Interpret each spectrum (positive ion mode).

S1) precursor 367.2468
STRONG [>50%]: 367.2475 [C21H35O5+ precursor] | MEDIUM [10-50%]: 69.0700 [C5H9+], 71.0857 [C5H11+], 83.0855 [C6H11+], 93.0698 [C7H9+], 99.0802 [C6H11O+], 107.0489 [C7H7O+], 201.1271 [C14H17O+ (loss of C7H18O4)], 219.1375 [C14H19O2+ (loss of C7H16O3)], 299.1999 [C20H27O2+ (loss of CH8O3)], 308.2576, 317.2110 [C20H29O3+ (loss of CH6O2)] | WEAK [<10%]: 55.0546 [C4H7+], 67.0544 [C5H7+], 86.0962, 91.0539 [C7H7+], 95.0853 [C7H11+], 107.0852 [C8H11+], 111.0802 [C7H11O+], 121.1010 [C9H13+], 125.0960 [C8H13O+], 131.0853 [C10H11+], 139.1122 [C9H15O+], 151.1116 [C10H15O+], 154.1229, 161.1305, 163.1111 [C11H15O+], 165.1276 [C11H17O+], 167.1065 [C10H15O2+], 173.1327 [C13H17+ (loss of C8H18O5)], 177.1278 [C12H17O+ (loss of C9H18O4)], 184.0730 [C9H12O4+•], 237.1477 [C14H21O3+ (loss of C7H14O2)], 259.0620, 349.1440, 349.2398
Result: Tentative composition C21H35O5+. Estimated probability 0.67. RT 6.5 min.

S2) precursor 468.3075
STRONG [>50%]: 327.2887 [C20H39O3+ (loss of C2H8NO4P)] | MEDIUM [10-50%]: 57.0703 [C4H9+], 62.0604 [C2H8NO+], 71.0857 [C5H11+], 85.1011 [C6H13+], 95.0854 [C7H11+], 98.9841 [H4O4P+], 155.0101 [C3H8O5P+], 296.2943 [C19H38NO+ (loss of C3H9O6P)], 313.2729 [C19H37O3+ (loss of C3H10NO4P)], 314.2753 | WEAK [<10%]: 57.0339, 67.0545 [C5H7+], 69.0701, 81.0699 [C6H9+], 83.0855 [C6H11+], 86.0964, 97.1010 [C7H13+], 109.1011 [C8H13+], 123.1166, 136.9997, 184.0732 [C5H15NO4P+], 328.2910, 407.2560
Result: Ion formula C22H47NO7P+; adduct and structure open. Estimated probability 1.00. RT 6.5 min.

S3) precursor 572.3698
STRONG [>50%]: 104.1068 [C5H14NO+], 184.0730 [C5H15NO4P+] | MEDIUM [10-50%]: 86.0964 [C5H12N+] | WEAK [<10%]: 60.0811 [C3H10N+], 124.9996 [C2H6O4P+], 185.0764, 554.3624, 572.3710 [C30H55NO7P+ precursor]
Result: lysophosphatidylcholine; LPC 22:4; C30H54NO7P; [M+H]+. RT 6.5 min.

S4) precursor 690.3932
STRONG [>50%]: 86.0964 [C5H12N+], 184.0730, 507.3284 [C27H48NaO7+ (loss of C5H14NO4P)] | MEDIUM [10-50%]: 146.9814 [C2H5NaO4P+], 195.0623 [C8H12NaO4+], 313.2728 [C19H37O3+], 508.3326, 631.3210 [C29H53NaO11P+ (loss of C3H9N)] | WEAK [<10%]: 57.0703 [C4H9+], 60.0812, 67.0545, 71.0731, 71.0857 [C5H11+], 81.0335 [C5H5O+], 81.0699 [C6H9+], 83.0854, 85.1011 [C6H13+], 95.0854 [C7H11+], 97.1013, 104.1067, 109.1010, 124.9996, 185.0768, 197.0808, 213.0729, 314.2770, 375.0802, 441.2384, 632.3253, 690.3943 [C32H62NNaO11P+ precursor]
Result: Ion formula C32H62NNaO11P+; adduct and structure open. Estimated probability 0.97. RT 6.5 min.

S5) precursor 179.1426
STRONG [>50%]: 81.0699 [C6H9+ (loss of C6H10O)], 95.0853 [C7H11+ (loss of C5H8O)], 179.1427 [C12H19O+ precursor] | MEDIUM [10-50%]: 55.0547 [C4H7+ (loss of C8H12O)], 67.0545 [C5H7+ (loss of C7H12O)], 69.0701 [C5H9+ (loss of C7H10O)], 79.0543 [C6H7+ (loss of C6H12O)], 81.0335 [C5H5O+ (loss of C7H14)], 83.0491 [C5H7O+ (loss of C7H12)], 83.0855 [C6H11+ (loss of C6H8O)], 91.0540 [C7H7+ (loss of C5H12O)], 93.0697 [C7H9+ (loss of C5H10O)], 97.0646 [C6H9O+ (loss of C6H10)], 105.0697 [C8H9+ (loss of C4H10O)], 107.0854 [C8H11+ (loss of C4H8O)], 109.1010 [C8H13+ (loss of C4H6O)], 111.0803 [C7H11O+ (loss of C5H8)], 113.0958 [C7H13O+ (loss of C5H6)], 119.0853 [C9H11+ (loss of C3H8O)], 133.1009 [C10H13+ (loss of C2H6O)], 161.1322 [C12H17+ (loss of H2O)] | WEAK [<10%]: 55.0183 [C3H3O+ (loss of C9H16)], 56.9651, 57.0339 [C3H5O+ (loss of C9H14)], 85.0649 [C5H9O+ (loss of C7H10)], 95.0489 [C6H7O+ (loss of C6H12)], 97.1009 [C7H13+ (loss of C5H6O)], 99.0802 [C6H11O+ (loss of C6H8)], 102.9480, 109.0646 [C7H9O+ (loss of C5H10)], 121.1010 [C9H13+ (loss of C3H6O)], 123.0802 [C8H11O+ (loss of C4H8)], 135.1165 [C10H15+ (loss of C2H4O)], 140.9507, 155.9744, 156.9687
Result: Ion formula C12H19O+; adduct and structure open. Estimated probability 0.99. RT 6.5 min.

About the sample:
Organism: Mus musculus
Mass spectrometer: Q Exactive
Preparation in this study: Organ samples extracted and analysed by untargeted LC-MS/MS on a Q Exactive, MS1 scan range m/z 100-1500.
Sex: female
Data set: ABX 3D Mouse Plates 22-28
Accession: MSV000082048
